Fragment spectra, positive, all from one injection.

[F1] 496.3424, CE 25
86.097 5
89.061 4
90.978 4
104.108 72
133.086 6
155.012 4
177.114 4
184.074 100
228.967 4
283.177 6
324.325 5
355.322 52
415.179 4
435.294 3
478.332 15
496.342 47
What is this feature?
The ion is C24H51NO7P+. RT 3.8 min.
Peak formulas, by exact mass: 496.342: C24H51NO7P+ precursor; 478.332: C24H49NO6P+ (H2O lost); 184.074: C5H15NO4P+; 104.108: C5H14NO+; 86.097: C5H12N+

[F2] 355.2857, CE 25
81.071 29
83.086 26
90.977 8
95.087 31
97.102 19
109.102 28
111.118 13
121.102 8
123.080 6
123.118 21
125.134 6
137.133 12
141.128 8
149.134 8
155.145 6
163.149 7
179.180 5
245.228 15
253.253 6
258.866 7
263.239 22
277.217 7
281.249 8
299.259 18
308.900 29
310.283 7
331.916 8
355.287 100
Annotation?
The ion is C21H39O4+. RT 3.8 min.
Peak formulas, by exact mass: 355.287: C21H39O4+ precursor; 281.249: C18H33O2+ (C3H6O2 lost); 263.239: C18H31O+ (C3H8O3 lost); 245.228: C18H29+; 179.180: C13H23+; 163.149: C12H19+; 155.145: C10H19O+; 149.134: C11H17+; 141.128: C9H17O+; 137.133: C10H17+; 125.134: C9H17+; 123.118: C9H15+; 121.102: C9H13+; 111.118: C8H15+; 109.102: C8H13+; 97.102: C7H13+; 95.087: C7H11+; 83.086: C6H11+; 81.071: C6H9+

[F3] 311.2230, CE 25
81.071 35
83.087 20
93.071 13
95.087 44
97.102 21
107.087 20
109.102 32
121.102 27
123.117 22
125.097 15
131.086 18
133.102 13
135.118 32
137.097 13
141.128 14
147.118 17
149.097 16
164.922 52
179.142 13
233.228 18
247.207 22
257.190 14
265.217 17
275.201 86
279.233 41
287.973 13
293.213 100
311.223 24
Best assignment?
The ion is C18H31O4+. RT 3.8 min.
Peak formulas, by exact mass: 311.223: C18H31O4+ precursor; 293.213: C18H29O3+ (H2O lost); 233.228: C17H29+ (CH2O4 lost); 149.097: C10H13O+; 147.118: C11H15+; 141.128: C9H17O+; 137.097: C9H13O+; 135.118: C10H15+; 133.102: C10H13+; 131.086: C10H11+; 125.097: C8H13O+; 123.117: C9H15+; 121.102: C9H13+; 109.102: C8H13+; 107.087: C8H11+; 97.102: C7H13+; 95.087: C7H11+; 93.071: C7H9+; 83.087: C6H11+; 81.071: C6H9+

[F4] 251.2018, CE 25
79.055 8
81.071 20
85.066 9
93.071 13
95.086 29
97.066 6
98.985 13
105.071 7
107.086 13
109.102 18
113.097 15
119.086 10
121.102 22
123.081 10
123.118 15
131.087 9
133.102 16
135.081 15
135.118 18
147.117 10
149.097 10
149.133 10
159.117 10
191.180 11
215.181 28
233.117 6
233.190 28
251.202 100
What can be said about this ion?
The ion is C16H27O2+. RT 3.9 min.
Peak formulas, by exact mass: 251.202: C16H27O2+ precursor; 215.181: C16H23+ (2 H2O lost); 149.133: C11H17+; 149.097: C10H13O+; 147.117: C11H15+; 135.118: C10H15+; 135.081: C9H11O+; 133.102: C10H13+; 131.087: C10H11+; 123.118: C9H15+; 123.081: C8H11O+; 121.102: C9H13+; 119.086: C9H11+; 113.097: C7H13O+; 109.102: C8H13+; 107.086: C8H11+; 105.071: C8H9+; 97.066: C6H9O+; 95.086: C7H11+; 93.071: C7H9+; 85.066: C5H9O+; 81.071: C6H9+; 79.055: C6H7+

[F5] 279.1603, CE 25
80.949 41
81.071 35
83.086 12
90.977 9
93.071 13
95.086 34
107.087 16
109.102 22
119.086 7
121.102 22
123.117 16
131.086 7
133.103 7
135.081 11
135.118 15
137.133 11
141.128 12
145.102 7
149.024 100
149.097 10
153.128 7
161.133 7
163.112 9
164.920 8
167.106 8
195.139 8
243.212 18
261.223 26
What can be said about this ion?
Likely formula C16H22O4 ([M+H]+, ion C16H23O4+). RT 3.9 min.
Structure candidates for C16H22O4 [M+H]+, most likely first: Dibutyl phthalate, CCCCOC(=O)c1ccccc1C(=O)OCCCC 0.20; Octyl hydrogen phthalate, CCCCCCCCOC(=O)c1ccccc1C(=O)O 0.03; MEHP, CCCCC(CC)COC(=O)c1ccccc1C(=O)O 0.03; something else 0.74
Peak formulas, by exact mass: 195.139: C12H19O2+ (C4H4O2 lost); 163.112: C11H15O+; 161.133: C12H17+; 153.128: C10H17O+; 149.097: C10H13O+; 149.024: C8H5O3+; 145.102: C11H13+; 141.128: C9H17O+; 137.133: C10H17+; 135.118: C10H15+; 135.081: C9H11O+; 133.103: C10H13+; 131.086: C10H11+; 123.117: C9H15+; 121.102: C9H13+; 119.086: C9H11+; 109.102: C8H13+; 107.087: C8H11+; 95.086: C7H11+; 93.071: C7H9+; 83.086: C6H11+; 81.071: C6H9+

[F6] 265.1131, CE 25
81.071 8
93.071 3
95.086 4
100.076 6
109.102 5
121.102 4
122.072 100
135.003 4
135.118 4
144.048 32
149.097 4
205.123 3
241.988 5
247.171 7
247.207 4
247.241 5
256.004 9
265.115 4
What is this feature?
The ion is C12H17N4OS+. RT 3.9 min.
Peak formulas, by exact mass: 265.115: C12H17N4OS+ precursor; 144.048: C6H10NOS+; 122.072: C6H8N3+; 121.102: C9H13+; 109.102: C8H13+; 100.076: C5H10NO+; 81.071: C6H9+

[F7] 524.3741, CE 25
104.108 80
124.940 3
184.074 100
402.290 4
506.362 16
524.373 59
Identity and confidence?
Fragments are those of a lysophosphatidylcholine. Mass fits LPC 18:0, C26H54NO7P, as [M+H]+. RT 3.9 min.
Peak formulas, by exact mass: 524.373: C26H55NO7P+ precursor; 184.074: C5H15NO4P+; 104.108: C5H14NO+

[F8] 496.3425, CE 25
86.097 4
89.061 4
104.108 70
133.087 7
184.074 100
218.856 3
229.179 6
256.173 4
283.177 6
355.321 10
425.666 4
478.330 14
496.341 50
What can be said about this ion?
The ion is C24H51NO7P+. RT 3.9 min.
Peak formulas, by exact mass: 496.341: C24H51NO7P+ precursor; 184.074: C5H15NO4P+; 104.108: C5H14NO+; 86.097: C5H12N+

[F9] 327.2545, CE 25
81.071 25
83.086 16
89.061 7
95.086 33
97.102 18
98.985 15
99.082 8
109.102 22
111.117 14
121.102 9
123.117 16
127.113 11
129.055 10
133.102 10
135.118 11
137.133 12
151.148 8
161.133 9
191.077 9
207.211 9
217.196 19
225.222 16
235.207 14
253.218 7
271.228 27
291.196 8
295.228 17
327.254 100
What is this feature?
The ion is C19H35O4+. RT 3.9 min.
Peak formulas, by exact mass: 327.254: C19H35O4+ precursor; 295.228: C18H31O3+ (CH4O lost); 253.218: C16H29O2+ (C3H6O2 lost); 225.222: C15H29O+; 217.196: C16H25+; 137.133: C10H17+; 135.118: C10H15+; 133.102: C10H13+; 129.055: C6H9O3+; 127.113: C8H15O+; 123.117: C9H15+; 121.102: C9H13+; 111.117: C8H15+; 109.102: C8H13+; 99.082: C6H11O+; 97.102: C7H13+; 95.086: C7H11+; 83.086: C6H11+; 81.071: C6H9+

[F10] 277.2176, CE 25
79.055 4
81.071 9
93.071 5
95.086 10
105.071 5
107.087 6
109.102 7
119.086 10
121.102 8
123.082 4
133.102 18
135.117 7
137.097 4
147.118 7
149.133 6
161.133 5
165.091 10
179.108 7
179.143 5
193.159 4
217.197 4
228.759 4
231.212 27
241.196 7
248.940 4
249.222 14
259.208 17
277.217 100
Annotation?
The ion is C18H29O2+. RT 3.9 min.
Peak formulas, by exact mass: 277.217: C18H29O2+ precursor; 259.208: C18H27O+ (H2O lost); 231.212: C17H27+ (CH2O2 lost); 217.197: C16H25+ (C2H4O2 lost); 179.108: C11H15O2+ (C7H14 lost); 161.133: C12H17+; 149.133: C11H17+; 147.118: C11H15+; 137.097: C9H13O+; 135.117: C10H15+; 133.102: C10H13+; 123.082: C8H11O+; 121.102: C9H13+; 119.086: C9H11+; 109.102: C8H13+; 107.087: C8H11+; 105.071: C8H9+; 95.086: C7H11+; 93.071: C7H9+; 81.071: C6H9+; 79.055: C6H7+

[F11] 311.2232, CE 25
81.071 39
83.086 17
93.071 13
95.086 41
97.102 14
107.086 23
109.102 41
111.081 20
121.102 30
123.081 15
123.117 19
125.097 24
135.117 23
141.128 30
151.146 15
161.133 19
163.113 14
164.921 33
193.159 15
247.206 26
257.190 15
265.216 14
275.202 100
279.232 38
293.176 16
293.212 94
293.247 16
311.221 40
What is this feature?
The ion is C18H31O4+. RT 4.0 min.
Peak formulas, by exact mass: 311.221: C18H31O4+ precursor; 275.202: C18H27O2+ (2 H2O lost); 193.159: C13H21O+; 163.113: C11H15O+; 161.133: C12H17+; 141.128: C9H17O+; 135.117: C10H15+; 125.097: C8H13O+; 123.117: C9H15+; 123.081: C8H11O+; 121.102: C9H13+; 111.081: C7H11O+; 109.102: C8H13+; 107.086: C8H11+; 97.102: C7H13+; 95.086: C7H11+; 93.071: C7H9+; 83.086: C6H11+; 81.071: C6H9+

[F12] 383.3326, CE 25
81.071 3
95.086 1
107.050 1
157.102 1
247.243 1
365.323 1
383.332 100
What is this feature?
The ion is C27H43O+. RT 4.0 min.
Peak formulas, by exact mass: 383.332: C27H43O+ precursor; 365.323: C27H41+ (H2O lost); 247.243: C18H31+; 157.102: C12H13+; 107.050: C7H7O+; 95.086: C7H11+; 81.071: C6H9+

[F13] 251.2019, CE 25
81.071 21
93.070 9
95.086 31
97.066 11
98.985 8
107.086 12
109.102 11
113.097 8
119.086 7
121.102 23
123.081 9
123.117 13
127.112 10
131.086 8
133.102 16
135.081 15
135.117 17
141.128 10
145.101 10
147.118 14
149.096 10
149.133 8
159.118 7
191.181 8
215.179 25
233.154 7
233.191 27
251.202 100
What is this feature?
The ion is C16H27O2+. RT 4.0 min.
Peak formulas, by exact mass: 251.202: C16H27O2+ precursor; 233.191: C16H25O+ (H2O lost); 191.181: C14H23+ (C2H4O2 lost); 149.133: C11H17+; 147.118: C11H15+; 141.128: C9H17O+; 135.117: C10H15+; 135.081: C9H11O+; 133.102: C10H13+; 131.086: C10H11+; 127.112: C8H15O+; 123.117: C9H15+; 123.081: C8H11O+; 121.102: C9H13+; 119.086: C9H11+; 113.097: C7H13O+; 109.102: C8H13+; 107.086: C8H11+; 97.066: C6H9O+; 95.086: C7H11+; 93.070: C7H9+; 81.071: C6H9+

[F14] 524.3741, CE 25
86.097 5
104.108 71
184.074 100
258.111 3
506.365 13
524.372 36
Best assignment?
lysophosphatidylcholine; LPC 18:0; C26H54NO7P; [M+H]+. RT 4.0 min.
Peak formulas, by exact mass: 524.372: C26H55NO7P+ precursor; 506.365: C26H53NO6P+ (H2O lost); 184.074: C5H15NO4P+; 104.108: C5H14NO+; 86.097: C5H12N+

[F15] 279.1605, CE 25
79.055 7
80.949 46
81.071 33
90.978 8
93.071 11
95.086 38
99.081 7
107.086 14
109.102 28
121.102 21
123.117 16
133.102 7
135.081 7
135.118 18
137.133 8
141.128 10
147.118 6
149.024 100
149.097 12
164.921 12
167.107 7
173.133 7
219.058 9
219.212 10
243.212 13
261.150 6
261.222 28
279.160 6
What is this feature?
The ion is C16H23O4+. RT 4.0 min.
Peak formulas, by exact mass: 279.160: C16H23O4+ precursor; 261.150: C16H21O3+ (H2O lost); 173.133: C13H17+; 167.107: C10H15O2+; 149.097: C10H13O+; 149.024: C8H5O3+; 147.118: C11H15+; 141.128: C9H17O+; 137.133: C10H17+; 135.118: C10H15+; 135.081: C9H11O+; 133.102: C10H13+; 123.117: C9H15+; 121.102: C9H13+; 109.102: C8H13+; 107.086: C8H11+; 99.081: C6H11O+; 95.086: C7H11+; 93.071: C7H9+; 81.071: C6H9+; 79.055: C6H7+

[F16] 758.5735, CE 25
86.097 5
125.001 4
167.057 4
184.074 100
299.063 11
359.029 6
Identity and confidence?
Lipid: PC 34:2 (C42H80NO8P, [M+H]+). Sum composition; the individual chains are not resolved. RT 4.0 min.
Peak formulas, by exact mass: 184.074: C5H15NO4P+; 86.097: C5H12N+

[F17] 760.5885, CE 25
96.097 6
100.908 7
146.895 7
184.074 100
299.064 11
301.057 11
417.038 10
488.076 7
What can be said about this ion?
Level 3: PC 34:1 | C42H82NO8P | [M+H]+. RT 4.0 min.
Peak formulas, by exact mass: 184.074: C5H15NO4P+

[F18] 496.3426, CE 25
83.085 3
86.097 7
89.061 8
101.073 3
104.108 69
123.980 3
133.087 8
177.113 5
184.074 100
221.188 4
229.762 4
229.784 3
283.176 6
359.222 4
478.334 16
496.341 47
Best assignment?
LPC 16:0, C24H50NO7P, [M+H]+; lysophosphatidylcholine by its class-specific fragments. RT 4.0 min.
Peak formulas, by exact mass: 496.341: C24H51NO7P+ precursor; 478.334: C24H49NO6P+ (H2O lost); 184.074: C5H15NO4P+; 104.108: C5H14NO+; 86.097: C5H12N+

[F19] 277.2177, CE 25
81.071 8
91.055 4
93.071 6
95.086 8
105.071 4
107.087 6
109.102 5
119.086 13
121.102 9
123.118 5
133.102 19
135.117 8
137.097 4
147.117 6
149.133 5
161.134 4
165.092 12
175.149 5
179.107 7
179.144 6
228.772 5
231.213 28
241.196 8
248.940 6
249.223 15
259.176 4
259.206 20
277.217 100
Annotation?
The ion is C18H29O2+. RT 4.1 min.
Peak formulas, by exact mass: 277.217: C18H29O2+ precursor; 249.223: C17H29O+ (CO lost); 231.213: C17H27+ (CH2O2 lost); 179.144: C12H19O+ (C6H10O lost); 175.149: C13H19+; 165.092: C10H13O2+; 161.134: C12H17+; 149.133: C11H17+; 147.117: C11H15+; 137.097: C9H13O+; 135.117: C10H15+; 133.102: C10H13+; 123.118: C9H15+; 121.102: C9H13+; 119.086: C9H11+; 109.102: C8H13+; 107.087: C8H11+; 105.071: C8H9+; 95.086: C7H11+; 93.071: C7H9+; 91.055: C7H7+; 81.071: C6H9+

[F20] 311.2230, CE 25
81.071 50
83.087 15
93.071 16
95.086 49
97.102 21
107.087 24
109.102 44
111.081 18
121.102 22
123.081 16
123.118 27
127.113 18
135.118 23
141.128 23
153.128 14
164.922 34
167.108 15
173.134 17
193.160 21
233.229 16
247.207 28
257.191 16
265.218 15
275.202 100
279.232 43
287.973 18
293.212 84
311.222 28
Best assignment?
The ion is C18H31O4+. RT 4.1 min.
Peak formulas, by exact mass: 311.222: C18H31O4+ precursor; 275.202: C18H27O2+ (2 H2O lost); 265.218: C17H29O2+ (CH2O2 lost); 257.191: C18H25O+ (3 H2O lost); 247.207: C17H27O+ (CH2O2 + H2O lost); 233.229: C17H29+ (CH2O4 lost); 193.160: C13H21O+; 167.108: C10H15O2+; 153.128: C10H17O+; 141.128: C9H17O+; 135.118: C10H15+; 127.113: C8H15O+; 123.118: C9H15+; 123.081: C8H11O+; 121.102: C9H13+; 111.081: C7H11O+; 109.102: C8H13+; 107.087: C8H11+; 97.102: C7H13+; 95.086: C7H11+; 93.071: C7H9+; 83.087: C6H11+; 81.071: C6H9+

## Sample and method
Species: Mus musculus
Acquired on: Thermo Q Exactive Plus Orbitrap
Treatment: normal diet
Material: liver
Time: 16 weeks
Method: positive mode, reversed phase C18
Genotype: LBP overexpression knock-in (LBP KI/KI)
Sample: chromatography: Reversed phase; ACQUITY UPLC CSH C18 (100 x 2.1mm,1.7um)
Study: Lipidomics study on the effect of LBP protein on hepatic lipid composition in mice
